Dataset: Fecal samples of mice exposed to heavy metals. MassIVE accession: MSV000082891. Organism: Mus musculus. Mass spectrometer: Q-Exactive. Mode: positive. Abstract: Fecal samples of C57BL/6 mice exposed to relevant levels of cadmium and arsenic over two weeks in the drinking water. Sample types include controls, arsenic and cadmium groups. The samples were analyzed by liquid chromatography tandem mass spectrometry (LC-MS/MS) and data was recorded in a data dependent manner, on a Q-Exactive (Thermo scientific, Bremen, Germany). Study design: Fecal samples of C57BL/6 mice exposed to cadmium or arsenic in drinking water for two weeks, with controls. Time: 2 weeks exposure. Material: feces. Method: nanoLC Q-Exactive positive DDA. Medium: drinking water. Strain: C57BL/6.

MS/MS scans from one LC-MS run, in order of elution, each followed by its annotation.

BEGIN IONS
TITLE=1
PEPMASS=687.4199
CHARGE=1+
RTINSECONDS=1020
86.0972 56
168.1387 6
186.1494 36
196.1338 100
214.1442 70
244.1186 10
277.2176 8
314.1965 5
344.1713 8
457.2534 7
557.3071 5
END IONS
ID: C33H59N4O11+; most likely C33H55N3O11 as [M+NH4]+. No structure assigned. Class: Peptidomimetics.
Chance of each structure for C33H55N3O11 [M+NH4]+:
  CC(C)C1OC(=O)C(C(C)C)N(C)C(=O)C(C(C)C)OC(=O)C(C(C)C(=O)O)N(C)C(=O)C(C(C)C)OC(=O)C(C(C)C)N(C)C1=O (in silico), p=20%
  CC(C)C1OC(=O)C(C(C)C)N(C)C(=O)C(C(C)C)OC(=O)C(C(C)C)N(C)C(=O)C(C(C)C(=O)O)OC(=O)C(C(C)C)N(C)C1=O (in silico), p=3%
  other, p=77%
Peaks:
  86.0972 C5H12N+
  168.1387 C10H18NO+
  186.1494 C10H20NO2+
  196.1338 C11H18NO2+
  214.1442 C11H20NO3+
  244.1186 C11H18NO5+
  277.2176 C18H29O2+
  344.1713 C16H26NO7+
  457.2534 C17H37N4O10+
  557.3071 C27H45N2O10+

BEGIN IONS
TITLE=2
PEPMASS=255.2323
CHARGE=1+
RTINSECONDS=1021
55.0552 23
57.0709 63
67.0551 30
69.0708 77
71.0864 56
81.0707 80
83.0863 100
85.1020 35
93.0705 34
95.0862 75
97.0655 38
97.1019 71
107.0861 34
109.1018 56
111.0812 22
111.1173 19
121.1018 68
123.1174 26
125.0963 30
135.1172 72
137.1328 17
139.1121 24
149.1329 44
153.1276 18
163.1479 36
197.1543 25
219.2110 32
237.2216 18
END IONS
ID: Composition C16H31O2+; not identified further. Class: Fatty Acyls.
Peaks:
  55.0552 C4H7+
  57.0709 C4H9+
  67.0551 C5H7+
  69.0708 C5H9+
  71.0864 C5H11+
  81.0707 C6H9+
  83.0863 C6H11+
  85.1020 C6H13+
  93.0705 C7H9+
  95.0862 C7H11+
  97.0655 C6H9O+
  97.1019 C7H13+
  107.0861 C8H11+
  109.1018 C8H13+
  111.0812 C7H11O+
  111.1173 C8H15+
  121.1018 C9H13+
  123.1174 C9H15+
  125.0963 C8H13O+
  135.1172 C10H15+
  137.1328 C10H17+
  139.1121 C9H15O+
  153.1276 C10H17O+
  197.1543 C12H21O2+ loss of C4H10
  219.2110 C16H27+ loss of 2 H2O
  237.2216 C16H29O+ loss of H2O

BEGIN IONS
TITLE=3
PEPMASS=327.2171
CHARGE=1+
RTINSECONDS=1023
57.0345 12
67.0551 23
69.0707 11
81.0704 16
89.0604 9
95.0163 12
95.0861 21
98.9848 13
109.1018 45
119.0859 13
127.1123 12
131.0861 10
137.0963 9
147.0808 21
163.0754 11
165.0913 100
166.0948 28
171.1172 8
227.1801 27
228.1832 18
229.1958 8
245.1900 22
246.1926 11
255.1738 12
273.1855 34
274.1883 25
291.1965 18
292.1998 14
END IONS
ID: C18H31O5+; most likely C18H30O5 as [M+H]+. No structure assigned.
Peaks:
  57.0345 C3H5O+
  67.0551 C5H7+
  69.0707 C5H9+
  81.0704 C6H9+
  95.0861 C7H11+
  109.1018 C8H13+
  119.0859 C9H11+
  127.1123 C8H15O+
  131.0861 C10H11+
  137.0963 C9H13O+
  147.0808 C10H11O+
  163.0754 C10H11O2+
  165.0913 C10H13O2+
  171.1172 C13H15+
  227.1801 C17H23+
  229.1958 C17H25+ loss of CH6O5
  245.1900 C17H25O+ loss of CH6O4
  273.1855 C18H25O2+ loss of 3 H2O
  291.1965 C18H27O3+ loss of 2 H2O

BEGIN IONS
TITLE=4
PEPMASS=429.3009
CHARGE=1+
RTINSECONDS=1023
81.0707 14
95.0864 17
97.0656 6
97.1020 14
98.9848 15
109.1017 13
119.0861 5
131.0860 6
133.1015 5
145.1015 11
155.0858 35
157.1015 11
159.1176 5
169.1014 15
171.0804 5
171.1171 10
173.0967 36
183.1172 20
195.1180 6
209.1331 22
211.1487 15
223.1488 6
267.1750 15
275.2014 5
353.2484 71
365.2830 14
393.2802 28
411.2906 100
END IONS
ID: Composition C27H41O4+; not identified further. Class: Steroids and steroid derivatives.
Peaks:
  81.0707 C6H9+
  95.0864 C7H11+
  97.0656 C6H9O+
  97.1020 C7H13+
  109.1017 C8H13+
  119.0861 C9H11+
  131.0860 C10H11+
  133.1015 C10H13+
  145.1015 C11H13+
  155.0858 C12H11+
  157.1015 C12H13+
  159.1176 C12H15+
  169.1014 C13H13+
  171.0804 C12H11O+
  171.1171 C13H15+
  173.0967 C12H13O+
  183.1172 C14H15+
  195.1180 C15H15+
  209.1331 C16H17+
  211.1487 C16H19+
  223.1488 C17H19+
  267.1750 C19H23O+
  275.2014 C18H27O2+
  353.2484 C24H33O2+ loss of C3H8O2
  393.2802 C27H37O2+ loss of 2 H2O
  411.2906 C27H39O3+ loss of H2O

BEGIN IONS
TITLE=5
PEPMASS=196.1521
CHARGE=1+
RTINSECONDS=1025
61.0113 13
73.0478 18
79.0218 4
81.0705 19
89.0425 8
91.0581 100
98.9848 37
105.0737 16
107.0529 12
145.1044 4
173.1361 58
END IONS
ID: Unknown.

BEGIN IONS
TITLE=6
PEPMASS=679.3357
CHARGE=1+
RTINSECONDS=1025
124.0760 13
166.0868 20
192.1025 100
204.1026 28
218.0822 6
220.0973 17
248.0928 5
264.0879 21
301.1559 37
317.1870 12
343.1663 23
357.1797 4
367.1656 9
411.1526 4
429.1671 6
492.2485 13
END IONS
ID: No confident match or formula.

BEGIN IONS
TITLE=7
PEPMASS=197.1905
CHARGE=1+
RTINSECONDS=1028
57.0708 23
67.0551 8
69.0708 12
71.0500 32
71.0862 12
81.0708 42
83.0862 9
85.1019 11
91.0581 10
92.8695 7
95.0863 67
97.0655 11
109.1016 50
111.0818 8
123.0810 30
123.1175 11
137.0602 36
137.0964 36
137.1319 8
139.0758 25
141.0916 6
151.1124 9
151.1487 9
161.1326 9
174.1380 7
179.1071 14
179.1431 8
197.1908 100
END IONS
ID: C13H25O+; most likely C13H24O as [M+H]+. No structure assigned.
Peaks:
  57.0708 C4H9+
  67.0551 C5H7+
  69.0708 C5H9+
  71.0500 C4H7O+
  71.0862 C5H11+
  81.0708 C6H9+
  83.0862 C6H11+
  85.1019 C6H13+
  95.0863 C7H11+
  97.0655 C6H9O+
  109.1016 C8H13+ loss of C5H12O
  111.0818 C7H11O+ loss of C6H14
  123.1175 C9H15+ loss of C4H10O
  151.1487 C11H19+ loss of C2H6O
  197.1908 C13H25O+ precursor

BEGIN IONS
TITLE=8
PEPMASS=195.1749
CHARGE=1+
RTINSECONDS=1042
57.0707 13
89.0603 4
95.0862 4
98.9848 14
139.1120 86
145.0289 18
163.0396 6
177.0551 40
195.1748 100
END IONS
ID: Composition C13H23O+; not identified further.
Peaks:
  57.0707 C4H9+
  95.0862 C7H11+
  139.1120 C9H15O+ loss of C4H8
  195.1748 C13H23O+ precursor

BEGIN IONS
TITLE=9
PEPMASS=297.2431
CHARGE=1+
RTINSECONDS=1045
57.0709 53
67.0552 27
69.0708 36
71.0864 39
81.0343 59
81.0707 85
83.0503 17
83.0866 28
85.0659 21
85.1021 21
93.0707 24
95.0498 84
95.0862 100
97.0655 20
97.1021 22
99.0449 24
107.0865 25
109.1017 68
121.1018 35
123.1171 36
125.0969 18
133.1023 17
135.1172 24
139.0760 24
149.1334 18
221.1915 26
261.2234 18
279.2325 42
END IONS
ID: Composition C18H33O3+; not identified further.
Peaks:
  57.0709 C4H9+
  67.0552 C5H7+
  69.0708 C5H9+
  71.0864 C5H11+
  81.0343 C5H5O+
  81.0707 C6H9+
  83.0503 C5H7O+
  83.0866 C6H11+
  85.0659 C5H9O+
  85.1021 C6H13+
  93.0707 C7H9+
  95.0498 C6H7O+
  95.0862 C7H11+
  97.0655 C6H9O+
  97.1021 C7H13+
  99.0449 C5H7O2+
  107.0865 C8H11+
  109.1017 C8H13+
  121.1018 C9H13+
  123.1171 C9H15+
  125.0969 C8H13O+
  133.1023 C10H13+
  135.1172 C10H15+
  139.0760 C8H11O2+
  149.1334 C11H17+
  221.1915 C15H25O+ loss of C3H8O2
  261.2234 C18H29O+ loss of 2 H2O
  279.2325 C18H31O2+ loss of H2O

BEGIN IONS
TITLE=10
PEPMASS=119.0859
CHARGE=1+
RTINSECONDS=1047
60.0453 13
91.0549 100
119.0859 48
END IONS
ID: Composition C9H11+; not identified further. Possibly formed in the source.
Peaks:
  91.0549 C7H7+ loss of C2H4
  119.0859 C9H11+ precursor

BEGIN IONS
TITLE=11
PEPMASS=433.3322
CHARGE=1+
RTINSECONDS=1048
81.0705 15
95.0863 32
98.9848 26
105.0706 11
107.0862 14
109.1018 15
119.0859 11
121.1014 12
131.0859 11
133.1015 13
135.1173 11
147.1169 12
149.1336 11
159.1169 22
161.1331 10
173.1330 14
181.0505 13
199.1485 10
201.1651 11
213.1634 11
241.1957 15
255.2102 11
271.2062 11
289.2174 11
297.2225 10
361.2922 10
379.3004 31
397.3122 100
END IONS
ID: Composition C27H45O4+; not identified further. Class: Steroids and steroid derivatives.
Chance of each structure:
  3beta,4beta-dihydroxycholest-5-en-26-oate, CC(CCCC(C)C1CCC2C3CC=C4C(O)C(O)CCC4(C)C3CCC12C)C(=O)O as [M+H]+, p=5%
  trihydroxycholestanoic acid, CC(CCCC(C)C1CCC2C3C(O)CC4CC(O)CCC4(C)C3CC(O)C12C)C(=O)O as [M+H-H2O]+, p=4%
  CC(CCCC(C)C1CC(O)C2C3C(O)CC4CC(O)CCC4(C)C3CCC12C)C(=O)O as [M+H-H2O]+, p=3%
  CC(CCCC(C)C1C(O)CC2C3C(O)CC4CC(O)CCC4(C)C3CCC21C)C(=O)O as [M+H-H2O]+, p=3%
  other, p=85%
Peaks:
  81.0705 C6H9+
  95.0863 C7H11+
  105.0706 C8H9+
  107.0862 C8H11+
  109.1018 C8H13+
  119.0859 C9H11+
  121.1014 C9H13+
  131.0859 C10H11+
  133.1015 C10H13+
  135.1173 C10H15+
  147.1169 C11H15+
  149.1336 C11H17+
  159.1169 C12H15+
  161.1331 C12H17+
  173.1330 C13H17+
  181.0505 C9H9O4+
  199.1485 C15H19+
  201.1651 C15H21+
  241.1957 C18H25+
  271.2062 C19H27O+
  289.2174 C19H29O2+
  361.2922 C27H37+ loss of H8O4
  379.3004 C27H39O+ loss of 3 H2O
  397.3122 C27H41O2+ loss of 2 H2O

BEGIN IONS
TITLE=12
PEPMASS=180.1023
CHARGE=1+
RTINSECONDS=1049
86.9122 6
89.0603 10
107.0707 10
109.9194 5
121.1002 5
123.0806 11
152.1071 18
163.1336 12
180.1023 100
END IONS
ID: Composition C10H14NO2+; not identified further. Possibly formed in the source.
Peaks:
  123.0806 C8H11O+ loss of C2H3NO
  152.1071 C9H14NO+ loss of CO
  180.1023 C10H14NO2+ precursor

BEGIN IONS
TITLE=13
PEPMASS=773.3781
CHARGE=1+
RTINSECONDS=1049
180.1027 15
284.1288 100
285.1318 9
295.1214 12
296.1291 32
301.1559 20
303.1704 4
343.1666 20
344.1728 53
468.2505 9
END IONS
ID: No confident match or formula.

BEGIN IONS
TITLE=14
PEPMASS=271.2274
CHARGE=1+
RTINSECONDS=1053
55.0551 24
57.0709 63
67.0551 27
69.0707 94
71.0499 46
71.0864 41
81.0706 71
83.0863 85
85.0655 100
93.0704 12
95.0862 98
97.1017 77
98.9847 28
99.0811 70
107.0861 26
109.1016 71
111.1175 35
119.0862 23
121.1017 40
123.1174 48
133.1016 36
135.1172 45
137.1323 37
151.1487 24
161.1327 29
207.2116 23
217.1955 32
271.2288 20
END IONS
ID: Level 3: related to FA 18:2;O, with -C2H2 (-26.0157 Da). Ion C16H31O3+, neutral C16H30O3. Suggests C2H2 fewer. The scaffold is a hypothesis.
Peaks:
  55.0551 C4H7+
  57.0709 C4H9+
  67.0551 C5H7+
  69.0707 C5H9+
  71.0499 C4H7O+
  71.0864 C5H11+
  81.0706 C6H9+
  83.0863 C6H11+
  85.0655 C5H9O+
  93.0704 C7H9+
  95.0862 C7H11+
  97.1017 C7H13+
  99.0811 C6H11O+
  107.0861 C8H11+
  109.1016 C8H13+
  111.1175 C8H15+
  119.0862 C9H11+
  121.1017 C9H13+
  123.1174 C9H15+
  133.1016 C10H13+
  135.1172 C10H15+
  137.1323 C10H17+
  217.1955 C16H25+ loss of 3 H2O
  271.2288 C16H31O3+ precursor

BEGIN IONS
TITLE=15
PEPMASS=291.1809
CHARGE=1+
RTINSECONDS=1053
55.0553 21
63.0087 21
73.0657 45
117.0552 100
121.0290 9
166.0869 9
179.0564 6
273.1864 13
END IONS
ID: C14H27O6+; most likely C14H26O6 as [M+H]+. No structure assigned.
Chance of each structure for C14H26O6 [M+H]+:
  CC(OC(=O)OC(C)(C)C)C(C)OC(=O)OC(C)(C)C, p=8%
  CC(C)COC(=O)OC(C)C(C)OC(=O)OCC(C)C, p=4%
  butan-2-yl 3-butan-2-yloxycarbonyloxybutan-2-yl carbonate, CCC(C)OC(=O)OC(C)C(C)OC(=O)OC(C)CC, p=4%
  other, p=84%
Peaks:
  55.0553 C4H7+
  63.0087 CH3O3+
  73.0657 C4H9O+
  117.0552 C5H9O3+
  121.0290 C7H5O2+
  179.0564 C6H11O6+

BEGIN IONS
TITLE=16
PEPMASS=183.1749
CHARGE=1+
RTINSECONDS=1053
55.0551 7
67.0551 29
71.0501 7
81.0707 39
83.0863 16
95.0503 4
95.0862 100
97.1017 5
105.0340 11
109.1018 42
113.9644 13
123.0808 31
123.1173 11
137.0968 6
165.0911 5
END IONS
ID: C12H23O+; most likely C12H22O as [M+H]+. No structure assigned.
Peaks:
  55.0551 C4H7+
  67.0551 C5H7+
  71.0501 C4H7O+
  81.0707 C6H9+
  83.0863 C6H11+
  95.0862 C7H11+ loss of C5H12O
  97.1017 C7H13+ loss of C5H10O
  109.1018 C8H13+ loss of C4H10O
  123.1173 C9H15+ loss of C3H8O

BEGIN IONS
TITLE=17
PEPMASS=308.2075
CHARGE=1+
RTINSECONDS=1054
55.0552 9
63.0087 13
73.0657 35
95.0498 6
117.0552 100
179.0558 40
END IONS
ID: C14H30NO6+; most likely C14H26O6 as [M+NH4]+. No structure assigned.
Chance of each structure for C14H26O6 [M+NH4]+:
  CC(OC(=O)OC(C)(C)C)C(C)OC(=O)OC(C)(C)C, p=11%
  CC(C)(C)OC(=O)OCCCCOC(=O)OC(C)(C)C (in silico), p=8%
  butan-2-yl 3-butan-2-yloxycarbonyloxybutan-2-yl carbonate, CCC(C)OC(=O)OC(C)C(C)OC(=O)OC(C)CC, p=4%
  other, p=77%
Peaks:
  55.0552 C4H7+
  63.0087 CH3O3+
  73.0657 C4H9O+
  95.0498 C6H7O+
  117.0552 C5H9O3+
  179.0558 C6H11O6+

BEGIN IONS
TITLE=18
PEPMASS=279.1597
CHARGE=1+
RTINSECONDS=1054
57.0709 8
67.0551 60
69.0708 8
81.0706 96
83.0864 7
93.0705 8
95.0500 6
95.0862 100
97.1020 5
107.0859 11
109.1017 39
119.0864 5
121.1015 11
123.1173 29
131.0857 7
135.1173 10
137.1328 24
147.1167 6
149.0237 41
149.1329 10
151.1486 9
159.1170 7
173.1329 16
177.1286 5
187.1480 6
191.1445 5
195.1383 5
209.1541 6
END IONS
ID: C16H23O4+; most likely C16H22O4 as [M+H]+. No structure assigned.
Peaks:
  57.0709 C4H9+
  67.0551 C5H7+
  69.0708 C5H9+
  81.0706 C6H9+
  83.0864 C6H11+
  93.0705 C7H9+
  95.0500 C6H7O+
  95.0862 C7H11+
  97.1020 C7H13+
  107.0859 C8H11+
  109.1017 C8H13+
  119.0864 C9H11+
  121.1015 C9H13+
  123.1173 C9H15+
  131.0857 C10H11+
  135.1173 C10H15+
  137.1328 C10H17+
  147.1167 C11H15+
  149.0237 C8H5O3+
  149.1329 C11H17+
  151.1486 C11H19+
  159.1170 C12H15+
  173.1329 C13H17+
  177.1286 C12H17O+
  191.1445 C13H19O+ loss of C3H4O3
  195.1383 C12H19O2+ loss of C4H4O2
  209.1541 C13H21O2+ loss of C3H2O2

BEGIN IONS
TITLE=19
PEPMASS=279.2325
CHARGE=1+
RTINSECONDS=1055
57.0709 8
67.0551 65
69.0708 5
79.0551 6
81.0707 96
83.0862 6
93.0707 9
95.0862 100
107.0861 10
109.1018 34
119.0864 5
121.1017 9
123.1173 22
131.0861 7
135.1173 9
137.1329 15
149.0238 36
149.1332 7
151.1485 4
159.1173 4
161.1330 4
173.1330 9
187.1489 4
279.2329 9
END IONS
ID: Composition C18H31O2+; not identified further. Class: Fatty Acyls.
Peaks:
  57.0709 C4H9+
  67.0551 C5H7+
  69.0708 C5H9+
  79.0551 C6H7+
  81.0707 C6H9+
  83.0862 C6H11+
  93.0707 C7H9+
  95.0862 C7H11+
  107.0861 C8H11+
  109.1018 C8H13+
  119.0864 C9H11+
  121.1017 C9H13+
  123.1173 C9H15+
  131.0861 C10H11+
  135.1173 C10H15+
  137.1329 C10H17+
  149.1332 C11H17+
  151.1485 C11H19+
  161.1330 C12H17+
  279.2329 C18H31O2+ precursor

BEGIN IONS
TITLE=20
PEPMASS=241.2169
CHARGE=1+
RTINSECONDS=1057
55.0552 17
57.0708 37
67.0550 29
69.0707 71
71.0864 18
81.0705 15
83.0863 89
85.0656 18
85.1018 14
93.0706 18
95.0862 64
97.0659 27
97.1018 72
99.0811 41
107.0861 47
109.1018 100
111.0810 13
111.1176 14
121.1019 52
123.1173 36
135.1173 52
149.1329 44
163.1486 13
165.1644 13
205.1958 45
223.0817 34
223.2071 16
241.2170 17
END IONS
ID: Composition C15H29O2+; not identified further.
Peaks:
  55.0552 C4H7+
  57.0708 C4H9+
  67.0550 C5H7+
  69.0707 C5H9+
  71.0864 C5H11+
  81.0705 C6H9+
  83.0863 C6H11+
  85.0656 C5H9O+
  85.1018 C6H13+
  93.0706 C7H9+
  95.0862 C7H11+
  97.0659 C6H9O+
  97.1018 C7H13+
  99.0811 C6H11O+
  107.0861 C8H11+
  109.1018 C8H13+
  111.0810 C7H11O+
  111.1176 C8H15+
  121.1019 C9H13+
  123.1173 C9H15+
  163.1486 C12H19+ loss of C3H10O2
  165.1644 C12H21+ loss of C3H8O2
  205.1958 C15H25+ loss of 2 H2O
  223.2071 C15H27O+ loss of H2O
  241.2170 C15H29O2+ precursor

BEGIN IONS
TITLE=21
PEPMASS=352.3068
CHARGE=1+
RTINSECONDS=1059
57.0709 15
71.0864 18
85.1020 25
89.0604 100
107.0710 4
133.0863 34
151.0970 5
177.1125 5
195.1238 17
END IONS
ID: C18H42NO5+; most likely C18H38O5 as [M+NH4]+. No structure assigned. Class: Organooxygen compounds.
Chance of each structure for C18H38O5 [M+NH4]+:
  2-[2-[2-(2-decoxyethoxy)ethoxy]ethoxy]ethanol, CCCCCCCCCCOCCOCCOCCOCCO, p=32%
  2-[2-[2-[2-(8-methylnonoxy)ethoxy]ethoxy]ethoxy]ethanol, CC(C)CCCCCCCOCCOCCOCCOCCO, p=5%
  other, p=63%
Peaks:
  57.0709 C4H9+
  71.0864 C5H11+
  85.1020 C6H13+
  107.0710 C4H11O3+
  151.0970 C6H15O4+
  195.1238 C8H19O5+

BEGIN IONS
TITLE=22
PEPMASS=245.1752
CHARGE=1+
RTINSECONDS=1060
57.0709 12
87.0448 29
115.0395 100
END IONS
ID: C13H25O4+; most likely C13H24O4 as [M+H]+. No structure assigned. Class: Fatty Acyls.
Peaks:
  57.0709 C4H9+
  87.0448 C4H7O2+
  115.0395 C5H7O3+
